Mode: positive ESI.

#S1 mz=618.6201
67.0545 -> 2, 81.0701 -> 2, 82.0652 -> 6 <C5H8N+>, 95.0855 -> 3, 250.2531 -> 15 <C17H32N+>, 252.2686 -> 10 <C17H34N+>, 264.2684 -> 100 <C18H34N+>, 265.2718 -> 18, 282.2788 -> 13 <C18H36NO+>, 618.6168 -> 3 <precursor>
Head-group and chain ions give ceramide: Cer 18:1;O2/23:0, C41H81NO3, [M+H-H2O]+. Double-bond positions are not determined. Retention time: 6.2 min.

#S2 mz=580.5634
236.2370 -> 36 <C16H30N+>, 250.2531 -> 86 <C17H32N+>, 264.2682 -> 100 <C18H34N+>, 265.2719 -> 18, 278.2830 -> 12 <C19H36N+>, 281.2951 -> 15, 282.2789 -> 45 <C18H36NO+>, 310.3098 -> 12 <C20H40NO+>, 323.3057 -> 12, 324.2899 -> 20 <C20H38NO2+>
Fragments are those of a ceramide. Mass fits Cer 37:1;O2, C37H73NO3, as [M+H]+. Retention time: 6.3 min.

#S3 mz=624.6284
60.0449 -> 51, 81.0701 -> 27, 95.0856 -> 35 <C7H11+>, 266.2841 -> 58 <C18H36N+>, 284.2944 -> 93 <C18H38NO+>, 285.2976 -> 18, 302.3043 -> 20 <C18H40NO2+>, 340.3577 -> 67 <C22H46NO+>, 606.6188 -> 100 <C40H80NO2+ (loss of H2O)>, 607.6221 -> 46
C40H81NO3, [M+H]+: Cer 40:0;O2 or an isomer (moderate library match). Class: ceramide. Retention time: 6.2 min.

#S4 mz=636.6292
82.0653 -> 5 <C5H8N+>, 95.0856 -> 2, 250.2528 -> 18 <C17H32N+>, 251.2561 -> 3, 252.2684 -> 9 <C17H34N+>, 264.2683 -> 100 <C18H34N+>, 265.2718 -> 16, 282.2787 -> 11 <C18H36NO+>, 283.2822 -> 2, 618.6182 -> 3
ceramide; Cer 18:1;O2/23:0; C41H81NO3; [M+H]+. Retention time: 6.4 min.

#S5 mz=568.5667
60.0449 -> 29, 67.0546 -> 13, 81.0700 -> 18, 95.0855 -> 19 <C7H11+>, 109.1014 -> 13 <C8H13+>, 266.2840 -> 40 <C18H36N+>, 284.2944 -> 100 <C18H38NO+>, 285.2985 -> 18, 550.5560 -> 71 <C36H72NO2+ (loss of H2O)>, 551.5590 -> 30
Level 3: C36H73NO3 | [M+H]+ | Cer 36:0;O2 or isomer. Only the total of carbons and double bonds is known. Compound class: ceramide. Retention time: 6.2 min.

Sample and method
Species: Homo sapiens
Acquired on: Q Exactive
Method: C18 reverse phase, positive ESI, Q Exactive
Extract: ethanol-water (9:1)
Material: feces
Time: day 5
Accession: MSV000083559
